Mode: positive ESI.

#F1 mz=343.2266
343.2266=9 C22H31O3+ precursor
325.2155=17
297.2212=92
297.1859=10 C20H25O2+ (C2H6O lost)
279.2098=22
253.1586=15 C18H21O+ (C4H10O2 lost)
241.1594=26 C17H21O+ (C5H10O2 lost)
240.2322=12
225.1636=88 C17H21+ (C5H10O3 lost)
223.9101=12
223.1471=13
217.1577=11
215.1435=9 C15H19O+ (C7H12O2 lost)
203.1432=9 C14H19O+ (C8H12O2 lost)
201.1276=10 C14H17O+ (C8H14O2 lost)
197.1324=10 C15H17+ (C7H14O3 lost)
185.1331=12 C14H17+ (C8H14O3 lost)
183.1168=18 C14H15+ (C8H16O3 lost)
177.1268=37
169.1012=100 C13H13+ (C9H18O3 lost)
155.0855=16 C12H11+ (C10H20O3 lost)
143.0850=12
115.0755=17 C6H11O2+
95.0859=21 C7H11+
81.0704=9 C6H9+
74.0970=15
73.0654=15 C4H9O+
69.0706=10 C5H9+
Which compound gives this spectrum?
Composition C22H31O3+; not identified further. (p = 1.00). Observed at 500 s.

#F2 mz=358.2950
345.2654=7
226.8197=6
104.8786=5
74.0970=100 C4H12N+
57.0706=11 C4H9+
Annotation?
Composition C20H40NO4+; not identified further. (p = 0.93). Observed at 501 s.

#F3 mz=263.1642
263.1648=100 C16H23O3+ precursor
235.1329=13 C14H19O3+ (C2H4 lost)
203.1427=9
189.0904=7
187.1113=7
185.1325=12 C14H17+ (C2H6O3 lost)
157.1007=6
147.0808=39 C10H11O+ (C6H12O2 lost)
116.1508=6
95.0860=7 C7H11+ (C9H12O3 lost)
79.1076=5
57.0705=64 C4H9+
Identity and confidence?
Composition C16H23O3+; not identified further. (p = 0.99). Observed at 518 s.

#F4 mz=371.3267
355.0688=2
303.0201=2
299.0623=2
285.0098=10
268.9793=2
268.2634=100 C17H34NO+ (C4H9NO2 lost)
211.2052=2
123.1174=1
109.1016=2
95.0860=2
91.0579=18
89.0600=2
85.1014=2
81.0705=1
74.0971=2
73.0474=6
71.0862=4
69.0704=1
58.0657=1
57.0705=4
Which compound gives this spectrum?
Composition C21H43N2O3+; not identified further. (p = 1.00). Observed at 535 s.

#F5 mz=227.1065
209.0961=100 C15H13O+ (H2O lost)
199.1805=3
182.1542=5
181.1012=21 C14H13+ (CH2O2 lost)
179.0856=2
166.0778=18 C13H10+•
165.0703=4
154.1592=3
153.0701=1
114.0918=4
100.1126=2
86.0970=25
71.0862=1
57.0705=1
Annotation?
Level 4: C15H15O2+. Observed at 537 s.

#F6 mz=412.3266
223.9140=8
205.0943=4
177.1118=11 C8H17O4+
157.1592=5 C10H21O+
150.8717=5
133.0860=32 C6H13O3+
89.0602=100 C4H9O2+
74.0970=29
73.0653=8 C4H9O+
71.0862=41 C5H11+
69.0704=7 C5H9+
57.0705=35 C4H9+
Best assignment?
Composition C20H46NO7+; not identified further. (p = 0.99). Observed at 538 s.

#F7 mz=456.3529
223.9133=3
201.1849=3
177.1121=9 C8H17O4+
157.1586=5 C10H21O+
133.0859=37 C6H13O3+
117.0911=3
113.1324=4
107.0700=4
89.0602=100 C4H9O2+
74.0971=23
73.0653=8 C4H9O+
71.0862=48 C5H11+
69.0704=5 C5H9+
57.0706=31 C4H9+
Annotation?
Composition C22H50NO8+; not identified further. Class: Organooxygen compounds. (p = 0.97). Observed at 540 s.

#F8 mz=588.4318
473.2701=2
444.1290=3
327.8898=3
303.3384=4
201.1858=3
177.1125=8 C8H17O4+
157.1593=4
146.0941=3
140.9384=3
133.0862=27 C6H13O3+
129.0769=2
117.0913=4
89.0602=100 C4H9O2+
87.0446=8 C4H7O2+
80.0550=6
75.0740=2
74.0972=6
73.0656=4
73.0291=10 C3H5O2+
71.0861=33 C5H11+
57.0706=26 C4H9+
What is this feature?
C28H62NO11+; most likely C28H58O11 as [M+NH4]+. No structure assigned. (p = 0.97). Observed at 542 s.
Chance of each structure for C28H58O11 [M+NH4]+: CCCCCCCCOCCOCCOCCOCCOCCOCCOCCOCCOCCOCCO: 0.50; CCCCC(CC)COCCOCCOCCOCCOCCOCCOCCOCCOCCOCCO: 0.06; other: 0.44

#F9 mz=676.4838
669.3134=2
560.9518=3
470.2868=2
452.3716=2
329.2442=2
303.3282=4
177.1117=8
133.0861=35 C6H13O3+
131.0704=3
117.0910=3
115.0760=2
113.0604=3
103.0736=2
102.0678=6
90.0630=2
89.0602=100 C4H9O2+
87.0446=24 C4H7O2+
80.0550=6
74.0970=40
73.0654=8 C4H9O+
73.0290=27 C3H5O2+
71.0862=30 C5H11+
71.0498=2
58.0420=7
57.0706=26 C4H9+
Best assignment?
Composition C32H70NO13+; not identified further. (p = 0.98). Observed at 544 s.

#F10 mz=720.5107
223.2442=3
177.1126=7 C8H17O4+
157.1590=3
146.0940=2
133.0861=33 C6H13O3+
124.0807=3
117.0916=7 C6H13O2+
115.0756=2
113.0599=3
107.0709=3
102.0679=7
89.0602=100 C4H9O2+
87.0446=25 C4H7O2+
80.0551=7
74.0971=43
73.0654=11 C4H9O+
73.0290=25 C3H5O2+
71.0862=20 C5H11+
69.0075=2
58.0420=4
57.0706=24 C4H9+
Identity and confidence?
Composition C34H74NO14+; not identified further. (p = 0.93). Observed at 546 s.

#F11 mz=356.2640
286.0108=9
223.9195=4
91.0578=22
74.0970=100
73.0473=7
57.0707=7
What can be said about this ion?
Unassigned. Observed at 548 s.

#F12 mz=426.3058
397.0654=3
297.1577=3
201.1853=5 C12H25O2+
191.0907=3
185.0099=3
177.1121=3
163.0970=4
157.1588=6 C10H21O+
147.1013=15 C7H15O3+
147.0650=7 C6H11O4+
133.0859=9 C6H13O3+
131.0703=5 C6H11O3+
103.0756=29 C5H11O2+
103.0393=100 C4H7O3+
102.9176=2
89.0602=56 C4H9O2+
87.0444=16 C4H7O2+
74.0970=25
73.0655=7 C4H9O+
71.0861=52 C5H11+
69.0705=6 C5H9+
69.0272=2
59.0498=20 C3H7O+
57.0706=33 C4H9+
What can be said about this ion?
Composition C20H44NO8+; not identified further. (p = 0.99). Observed at 549 s.

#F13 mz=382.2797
359.0261=8
223.9302=8
207.1229=12 C9H19O5+ (C9H21NO2 lost)
147.1019=11 C7H15O3+
147.0657=6 C6H11O4+
133.0860=12 C6H13O3+
131.0695=8
121.0859=7 C5H13O3+
103.0758=61 C5H11O2+
103.0394=100 C4H7O3+
89.0601=46 C4H9O2+
87.0444=22 C4H7O2+
74.0970=62
71.0860=56 C5H11+
69.0706=6 C5H9+
59.0526=6
59.0498=33 C3H7O+
57.0706=49 C4H9+
Identity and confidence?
Composition C18H40NO7+; not identified further. (p = 0.99). Observed at 550 s.

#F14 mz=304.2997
304.2999=100 C21H38N+ precursor
226.8936=8
218.1238=8
212.2374=39 C14H30N+ (C7H8 lost)
209.0179=2
208.8839=4
180.8881=2
178.1629=2
91.0548=89 C7H7+
74.0969=2
65.0029=2
58.0659=32 C3H8N+
What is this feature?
Benzododecinium, CCCCCCCCCCCC[N+](C)(C)Cc1ccccc1 or a close isomer (C21H38N, [M]+). (p = 0.96). Observed at 555 s.
Chance of each structure for C21H38N [M]+: Benzododecinium, CCCCCCCCCCCC[N+](C)(C)Cc1ccccc1: 0.96; other: 0.04

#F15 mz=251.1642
251.1643=70 C15H23O3+ precursor
233.1546=3 C15H21O2+ (H2O lost)
195.1325=2
195.1017=100 C11H15O3+ from *c1cc(C(=O)O)cc(C(C)(C)C)c1O
195.0810=4
177.0905=3
144.8441=2
139.0391=20 C7H7O3+ (C8H16 lost)
135.1167=2
121.1018=2
109.1020=2
98.9846=20
97.0653=3
95.0860=4
95.0497=4 C6H7O+ (C9H16O2 lost)
93.0703=3
83.0861=2
81.0705=3
78.9568=2
69.0701=2
67.0548=3
57.0706=95 C4H9+ from *C(C)(C)C
51.9216=2
Which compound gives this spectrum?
[M+H]+ of 3,5-Di-Tert-Butyl-4-Hydroxybenzoic Acid (C15H22O3); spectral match. CC(C)(C)c1cc(C(=O)O)cc(C(C)(C)C)c1O. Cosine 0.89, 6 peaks. Observed at 558 s.

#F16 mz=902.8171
603.5364=10 C39H71O4+
352.9810=2
303.3476=4
303.3133=3
288.7563=2
133.0863=6
107.0860=2
97.1017=4
95.0859=5 C7H11+
93.0709=2
89.0602=14
87.0447=5 C4H7O2+
85.8711=2
83.0863=4 C6H11+
81.0707=6 C6H9+
79.0548=2
74.0970=100
73.0293=3
69.0707=6 C5H9+
67.0548=5 C5H7+
Which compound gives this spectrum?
Composition C57H108NO6+; not identified further. (p = 0.98). Observed at 560 s.

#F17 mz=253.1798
253.1807=8 C15H25O3+ precursor
223.9196=4
197.1173=100 C11H17O3+ (C4H8 lost)
179.1069=27 C11H15O2+ (C4H10O lost)
169.1007=3
151.1116=9 C10H15O+ (C5H10O2 lost)
141.0547=66 C7H9O3+ (C8H16 lost)
133.1017=3
133.0649=9 C9H9O+ (C6H16O2 lost)
123.0444=15 C7H7O2+ (C8H18O lost)
112.1207=3
112.0160=3
111.0807=3
109.1017=5 C8H13+ (C7H12O3 lost)
99.0442=5 C5H7O2+ (C10H18O lost)
98.9846=21
97.0289=16 C5H5O2+ (C10H20O lost)
95.0860=9 C7H11+ (C8H14O3 lost)
95.0496=4 C6H7O+ (C9H18O2 lost)
93.0705=4
85.0764=11
81.0703=8 C6H9+ (C9H16O3 lost)
81.0339=4
69.0706=6 C5H9+ (C10H16O3 lost)
67.0547=5 C5H7+ (C10H18O3 lost)
57.0706=46 C4H9+ (C11H16O3 lost)
52.8924=3
What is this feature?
C15H25O3+; most likely C15H24O3 as [M+H]+. No structure assigned. (p = 0.92). Observed at 570 s.
Chance of each structure for C15H24O3 [M+H]+: 5,7-ditert-butyl-8-oxabicyclo[3.2.1]octane-3,6-dione, CC(C)(C)C1C(=O)C2(C(C)(C)C)CC(=O)CC1O2: 0.09; CC(C)(C)CC(=O)C=CC=CC(=O)OC(C)(C)C (in silico): 0.04; other: 0.87

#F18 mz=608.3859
530.5159=6
440.3629=6
303.3463=12
303.3060=12 C22H39+
133.0860=46 C6H13O3+
102.0679=9
92.0384=5
89.0603=100 C4H9O2+
87.0445=21 C4H7O2+
80.0549=10
74.0971=32
73.0650=5 C4H9O+
73.0289=16 C3H5O2+
Annotation?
Composition C26H58NO14+; not identified further. (p = 0.98). Observed at 576 s.

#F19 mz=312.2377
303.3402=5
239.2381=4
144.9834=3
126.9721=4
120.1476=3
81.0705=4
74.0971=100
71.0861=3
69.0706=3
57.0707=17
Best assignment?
No annotation. Observed at 578 s.

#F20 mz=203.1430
203.1431=100 C14H19O+ precursor
185.1326=26 C14H17+ (H2O lost)
175.1480=12 C13H19+ (CO lost)
173.1326=9 C13H17+ (CH2O lost)
170.1095=14 C13H14+•
161.0959=13 C11H13O+ (C3H6 lost)
159.1171=31 C12H15+ (C2H4O lost)
157.1012=36 C12H13+ (C2H6O lost)
147.1171=6 C11H15+ (C3H4O lost)
147.0803=8 C10H11O+ (C4H8 lost)
145.1011=22 C11H13+ (C3H6O lost)
143.0856=23 C11H11+ (C3H8O lost)
135.0810=5 C9H11O+ (C5H8 lost)
133.1014=18 C10H13+ (C4H6O lost)
131.0857=13 C10H11+ (C4H8O lost)
121.1014=8 C9H13+ (C5H6O lost)
119.0858=33 C9H11+ (C5H8O lost)
109.1011=7 C8H13+ (C6H6O lost)
109.0650=5 C7H9O+ (C7H10 lost)
107.0863=19 C8H11+ (C6H8O lost)
105.0703=19 C8H9+ (C6H10O lost)
97.0653=17 C6H9O+ (C8H10 lost)
95.0861=16 C7H11+ (C7H8O lost)
95.0494=21 C6H7O+ (C8H12 lost)
93.0703=9 C7H9+ (C7H10O lost)
81.0702=10 C6H9+ (C8H10O lost)
69.0705=42 C5H9+ (C9H10O lost)
55.0548=5 C4H7+ (C10H12O lost)
Annotation?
Composition C14H19O+; not identified further. (p = 1.00). Observed at 579 s.

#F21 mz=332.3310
332.3312=100 C23H42N+ precursor
327.3239=2
303.3497=2
303.3155=3
240.2687=38 C16H34N+ (C7H8 lost)
193.9066=2
192.1682=2
119.0856=4 C9H11+
91.0547=84 C7H7+
74.0969=5 C4H12N+
58.0658=30 C3H8N+
Annotation?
Composition C23H42N+; not identified further. (p = 1.00). Observed at 581 s.

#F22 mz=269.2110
269.2125=75 C16H29O3+ precursor
251.1996=11
227.2001=9
209.1901=73
205.1958=7 C15H25+ (CH2O2 + H2O lost)
169.1587=63
149.1324=12 C11H17+ (C5H12O3 lost)
135.1170=15 C10H15+ (C6H14O3 lost)
123.1173=7 C9H15+ (C7H14O3 lost)
121.1014=33 C9H13+ (C7H16O3 lost)
111.0443=12
109.1016=33 C8H13+ (C8H16O3 lost)
107.0856=14 C8H11+ (C8H18O3 lost)
97.1016=7 C7H13+ (C9H16O3 lost)
97.0650=10 C6H9O+ (C10H20O2 lost)
95.0860=99 C7H11+ (C9H18O3 lost)
93.0703=17 C7H9+ (C9H20O3 lost)
85.1017=74 C6H13+ (C10H16O3 lost)
83.0862=25 C6H11+ (C10H18O3 lost)
83.0495=11 C5H7O+ (C11H22O2 lost)
81.0704=48 C6H9+ (C10H20O3 lost)
79.0549=10 C6H7+ (C10H22O3 lost)
71.0862=78 C5H11+ (C11H18O3 lost)
71.0495=6
69.0704=25 C5H9+
67.0548=36 C5H7+
57.0706=100 C4H9+
55.0549=15 C4H7+
What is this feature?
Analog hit: 8-hydroxy-8-(3-octyloxiran-2-yl)octanoic acid | CCCCCCCCC1OC1C(O)CCCCCCC(=O)O | [M+H-H2O]+ | delta -28.0313 | -C2H4. Ion formula C16H29O3+. The scaffold is a hypothesis. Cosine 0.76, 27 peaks. Observed at 581 s.

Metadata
MS platform: Q Exactive HF
Run type: blank
Data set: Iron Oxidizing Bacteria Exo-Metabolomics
